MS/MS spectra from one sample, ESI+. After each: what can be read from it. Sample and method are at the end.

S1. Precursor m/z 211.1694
93.070:40[C7H9+] 95.085:131[C7H11+] 97.064:94[C6H9O+] 97.101:48[C7H13+] 105.070:25[C8H9+] 107.085:32[C8H11+] 109.101:144[C8H13+] 111.080:50[C7H11O+] 119.085:66 121.101:39[C9H13+ (loss of C4H10O2)] 123.081:27[C8H11O+ (loss of C5H12O)] 123.117:27[C9H15+ (loss of C4H8O2)] 133.101:94[C10H13+ (loss of C3H10O2)] 135.081:56 135.117:23[C10H15+ (loss of C3H8O2)] 136.083:26 137.089:58 137.095:61 147.117:56[C11H15+ (loss of C2H8O2)] 149.132:55[C11H17+ (loss of C2H6O2)] 151.112:62[C10H15O+ (loss of C3H8O)] 151.148:58[C11H19+ (loss of C2H4O2)] 161.132:32 175.148:393[C13H19+ (loss of 2 H2O)] 183.066:31 193.124:26 193.159:289[C13H21O+ (loss of H2O)] 211.170:999[C13H23O2+ (precursor)]
Annotation?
Level 3: related to the [M+H-H2O]+ ion of 3-hydroxylauric acid, CCCCCCCCCC(O)CC(=O)O, with +C (+12.0000 Da). That gives C13H23O2+. The formula is firmer than the structure. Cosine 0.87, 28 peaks. RT 6.6 min.

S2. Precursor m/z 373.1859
101.060:67[C5H9O2+] 111.044:332[C6H7O2+] 129.055:85[C6H9O3+] 169.086:190[C9H13O3+] 187.097:999[C9H15O4+] 227.128:114[C12H19O4+] 245.139:44[C12H21O5+] 373.186:260[C18H29O8+ (precursor)]
What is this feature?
The ion is C18H29O8+. RT 6.7 min.

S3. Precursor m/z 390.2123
111.044:97[C6H7O2+] 115.844:25 169.087:84[C9H13O3+] 169.888:22 173.080:38 187.097:612[C9H15O4+] 197.210:21 197.221:22 224.218:27 227.128:68[C12H19O4+] 245.139:91[C12H21O5+] 271.187:24 338.048:28 359.776:26 372.348:65 373.186:999[C18H29O8+ (loss of NH3)]
Annotation?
The ion is C18H32NO8+. RT 6.7 min.

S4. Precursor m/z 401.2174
101.060:144[C5H9O2+] 111.044:486[C6H7O2+] 129.055:515[C6H9O3+] 147.065:68[C6H11O4+] 183.102:373[C10H15O3+] 201.113:999[C10H17O4+] 255.160:87[C14H23O4+] 311.149:21 401.218:39[C20H33O8+ (precursor)]
What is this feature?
The ion is C20H33O8+. RT 7.0 min.

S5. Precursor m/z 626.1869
111.045:41 129.167:39 133.085:36 163.039:406[C9H7O3+] 193.051:97 193.988:49 207.065:999[C11H11O4+] 214.801:44 221.084:109[C15H11NO+•] 223.080:63 237.076:622[C12H13O5+] 272.315:51 298.356:38 328.837:87 364.230:47 385.093:215[C20H17O8+] 399.108:373[C21H19O8+] 429.118:407[C22H21O9+] 453.037:46 466.300:44 481.384:47 498.714:44 508.425:47 521.179:46[C29H29O9+] 577.129:83 591.152:105[C31H27O12+ (loss of H2O + NH3)]
Annotation?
Likely formula C31H28O13 ([M+NH4]+, ion C31H32NO13+). RT 8.0 min.
Chance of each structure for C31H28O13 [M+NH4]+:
15% COC(=O)c1ccc(C(=O)OCCOC(=O)c2ccc(C(=O)OCCOC(=O)c3ccc(C(=O)OCCO)cc3)cc2)cc1 (in silico)
85% none of these

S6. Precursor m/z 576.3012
101.060:45[C5H9O2+] 111.044:239[C6H7O2+] 129.055:46[C6H9O3+] 149.024:28 169.086:227[C9H13O3+] 187.097:999[C9H15O4+] 193.050:20 227.128:263[C12H19O4+] 245.139:40[C12H21O5+] 373.186:376[C18H29O8+] 413.218:29 559.275:105[C27H43O12+ (loss of NH3)]
Best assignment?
Likely formula C27H42O12 ([M+NH4]+, ion C27H46NO12+). RT 8.1 min.

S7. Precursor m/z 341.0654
149.023:374[C8H5O3+] 193.050:292[C10H9O4+] 297.040:142[C16H9O6+ (loss of C2H4O)] 341.066:999[C18H13O7+ (precursor)]
Annotation?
The ion is C18H13O7+. RT 8.2 min.

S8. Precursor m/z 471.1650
149.024:392[C8H5O3+] 193.050:249[C10H9O4+] 199.076:58[C13H11O2+] 209.117:8 217.086:189[C13H13O3+] 237.076:22[C12H13O5+] 255.087:12 261.113:76[C15H17O4+] 341.066:61[C18H13O7+] 385.093:220[C20H17O8+ (loss of C5H10O)] 403.103:324[C20H19O9+ (loss of C5H8)] 427.139:24[C23H23O8+ (loss of C2H4O)] 435.145:9 471.165:999[C25H27O9+ (precursor)]
Best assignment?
Best ion formula, uncertain: C25H27O9+. RT 8.7 min.

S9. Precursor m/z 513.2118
149.024:55[C8H5O3+] 193.050:171[C10H9O4+] 199.076:28[C13H11O2+] 217.086:68[C13H13O3+] 235.097:42[C13H15O4+] 261.113:22[C15H17O4+] 279.123:28[C15H19O5+] 303.159:9 341.066:102[C18H13O7+] 359.077:46[C18H15O8+] 383.113:33[C21H19O7+] 401.124:37[C21H21O8+] 427.140:362[C23H23O8+ (loss of C5H10O)] 513.212:999[C28H33O9+ (precursor)]
What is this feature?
Best ion formula, uncertain: C28H33O9+. RT 8.7 min.

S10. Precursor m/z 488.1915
119.086:39 149.023:999[C8H5O3+] 193.050:456[C10H9O4+] 199.076:92[C13H11O2+] 217.086:296[C13H13O3+] 261.112:119[C15H17O4+] 340.196:77 341.065:139[C18H13O7+] 385.092:180[C20H17O8+] 403.103:262[C20H19O9+ (loss of C5H11N)] 427.143:43 448.184:95 471.165:397[C25H27O9+ (loss of NH3)]
Annotation?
Likely formula C25H26O9 ([M+NH4]+, ion C25H30NO9+). RT 8.7 min.

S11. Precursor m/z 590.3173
101.060:25 111.044:114[C6H7O2+] 129.055:78[C6H9O3+] 169.086:94[C9H13O3+] 183.102:91[C10H15O3+] 187.097:999[C9H15O4+] 201.113:210[C10H17O4+] 227.128:67[C12H19O4+] 241.144:384[C13H21O4+] 245.139:36 373.186:367[C18H29O8+] 387.202:176[C19H31O8+] 427.234:101[C22H35O8+] 501.234:32 573.292:358[C28H45O12+ (loss of NH3)]
Identity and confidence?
Likely formula C28H44O12 ([M+NH4]+, ion C28H48NO12+). RT 8.8 min.

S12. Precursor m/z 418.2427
101.060:38 111.044:165[C6H7O2+] 119.086:68[C9H11+] 120.089:63 129.055:234[C6H9O3+] 135.081:37 147.065:37 183.102:180[C10H15O3+] 191.106:27 201.113:999[C10H17O4+] 209.117:90[C12H17O3+] 233.154:25 255.159:73[C14H23O4+] 273.170:21 311.149:57 329.160:127[C16H25O7+ (loss of C4H11NO)] 383.205:22 401.217:329[C20H33O8+ (loss of NH3)]
What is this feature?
The ion is C20H36NO8+. RT 8.8 min.

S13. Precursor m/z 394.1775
135.080:259[C9H11O+] 140.107:23 161.096:233[C11H13O+] 173.097:25[C12H13O+] 191.107:549[C12H15O2+ (*C(C)(C)c1ccc(OCC2CO2)cc1)] 227.084:999[C12H16ClO2+ (*C(C)(C)c1ccc(OCC(O)CCl)cc1)]
Which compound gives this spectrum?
[M+NH4]+ of Bisphenol A (3-chloro-2-hydroxypropyl) glycidyl ether (C21H25ClO4); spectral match. CC(C)(c1ccc(OCC(O)CCl)cc1)c1ccc(OCC2CO2)cc1. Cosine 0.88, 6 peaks. RT 9.1 min.

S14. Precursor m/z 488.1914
149.023:75[C8H5O3+] 193.050:561[C10H9O4+] 199.075:119[C13H11O2+] 217.086:119[C13H13O3+] 237.079:26 261.111:184[C15H17O4+] 284.735:21 336.082:20 358.139:22 385.092:331[C20H17O8+] 403.102:634[C20H19O9+ (loss of C5H11N)] 427.140:173[C23H23O8+ (loss of C2H7NO)] 435.146:31 471.165:999[C25H27O9+ (loss of NH3)]
Identity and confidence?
Likely formula C25H26O9 ([M+NH4]+, ion C25H30NO9+). RT 9.7 min.

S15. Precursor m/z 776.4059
101.060:29 111.044:147[C6H7O2+] 129.055:80[C6H9O3+] 169.086:159[C9H13O3+] 183.102:74[C10H15O3+] 187.097:999[C9H15O4+] 201.112:174[C10H17O4+] 227.128:153[C12H19O4+] 241.144:358[C13H21O4+] 245.139:50[C12H21O5+] 355.176:21 373.186:557[C18H29O8+] 387.202:138[C19H31O8+] 413.218:25 427.233:124[C22H35O8+] 501.233:47[C24H37O11+] 559.275:114[C27H43O12+] 573.292:71[C28H45O12+] 613.323:27 759.380:118[C37H59O16+ (loss of NH3)]
Best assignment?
Likely formula C37H58O16 ([M+NH4]+, ion C37H62NO16+). RT 10.4 min.

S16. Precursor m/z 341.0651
149.023:262[C8H5O3+] 193.050:309[C10H9O4+] 219.102:6 297.040:100[C16H9O6+ (loss of C2H4O)] 341.066:999[C18H13O7+ (precursor)]
What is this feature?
The ion is C18H13O7+. RT 11.0 min.

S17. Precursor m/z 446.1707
149.023:21 193.050:81[C10H9O4+] 194.053:73 195.055:47[C12H7N2O+] 217.086:21 219.093:22 341.064:31 342.069:76 343.071:247[C20H11N2O4+] 360.079:28 361.082:96[C20H13N2O5+ (loss of C5H11N)] 429.144:999[C25H21N2O5+ (loss of NH3)]
Identity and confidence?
Level 4: C25H23N3O5 | [M+H]+. RT 11.1 min.

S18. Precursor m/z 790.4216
101.060:45[C5H9O2+] 111.044:188[C6H7O2+] 129.055:133[C6H9O3+] 169.086:95[C9H13O3+] 183.102:226[C10H15O3+] 187.097:999[C9H15O4+] 201.113:532[C10H17O4+] 227.128:49[C12H19O4+] 241.144:532[C13H21O4+] 245.139:27 255.160:162[C14H23O4+] 259.155:38 265.252:22 373.186:259[C18H29O8+] 387.202:441[C19H31O8+] 401.218:29 427.233:107[C22H35O8+] 441.249:76[C23H37O8+] 501.233:26 515.248:26 573.292:105[C28H45O12+] 587.307:29 605.551:283 627.340:27 773.397:71[C38H61O16+ (loss of NH3)]
What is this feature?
Likely formula C38H60O16 ([M+NH4]+, ion C38H64NO16+). RT 11.3 min.

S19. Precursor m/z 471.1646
149.023:147[C8H5O3+] 175.040:20 193.050:396[C10H9O4+] 199.076:33 217.086:125[C13H13O3+] 237.076:73[C12H13O5+] 261.111:41[C15H17O4+] 341.066:464[C18H13O7+] 359.077:135[C18H15O8+] 385.092:999[C20H17O8+ (loss of C5H10O)] 403.101:27 427.138:25 471.165:116[C25H27O9+ (precursor)]
Best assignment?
The ion is C25H27O9+. RT 11.5 min.

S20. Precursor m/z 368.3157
95.085:178[C7H11+] 107.086:51[C8H11+] 109.101:326[C8H13+] 121.101:118[C9H13+] 123.117:341[C9H15+] 133.101:64[C10H13+] 135.117:147[C10H15+] 137.133:50[C10H17+] 147.117:51[C11H15+] 149.133:128[C11H17+] 151.112:53[C10H15O+] 161.133:51[C12H17+] 163.148:90[C12H19+] 169.123:119[C10H17O2+] 175.148:58[C13H19+] 177.164:76[C13H21+] 187.133:50[C10H19O3+] 189.164:50[C14H21+] 263.237:60[C18H31O+] 277.253:113[C19H33O+ (loss of C3H9NO2)] 287.274:248[C21H35+ (loss of CH7NO3)] 295.263:251[C19H35O2+ (loss of C3H7NO)] 305.284:370[C21H37O+ (loss of CH5NO2)] 315.268:435[C22H35O+ (loss of 2 H2O + NH3)] 323.295:140[C21H39O2+ (loss of CH3NO)] 333.279:999[C22H37O2+ (loss of H2O + NH3)] 351.290:347[C22H39O3+ (loss of NH3)] 368.316:94[C22H42NO3+ (precursor)]
Which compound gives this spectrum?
Likely formula C22H38O3 ([M+NH4]+, ion C22H42NO3+). RT 11.6 min.

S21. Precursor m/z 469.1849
149.024:999[C8H5O3+] 167.034:36 199.076:74[C13H11O2+] 217.086:580[C13H13O3+] 235.097:286[C13H15O4+] 253.108:23 297.040:140[C16H9O6+] 303.160:50[C18H23O4+] 383.113:965[C21H19O7+ (loss of C5H10O)] 469.186:366[C26H29O8+ (precursor)]
Best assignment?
Best ion formula, uncertain: C26H29O8+. RT 12.1 min.

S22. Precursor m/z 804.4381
101.059:52[C5H9O2+] 105.070:31 111.044:192[C6H7O2+] 129.055:174[C6H9O3+] 147.065:40 169.086:42[C9H13O3+] 183.102:393[C10H15O3+] 187.097:595[C9H15O4+] 201.112:999[C10H17O4+] 241.143:400[C13H21O4+] 255.159:434[C14H23O4+] 259.155:37 387.201:431[C19H31O8+] 401.217:155[C20H33O8+] 441.248:127[C23H37O8+] 455.261:24 515.248:29 587.304:61[C29H47O12+] 605.550:93 787.421:24
Best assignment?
Likely formula C39H62O16 ([M+NH4]+, ion C39H66NO16+). RT 12.5 min.

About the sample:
Species: Homo sapiens
Acquired on: LTQ Orbitrap Velos
Run details: method: lipidomics, positive mode; material: Calu-3 2B4 cells; time: 12 hours; treatment: icMERS-CoV infection
Title: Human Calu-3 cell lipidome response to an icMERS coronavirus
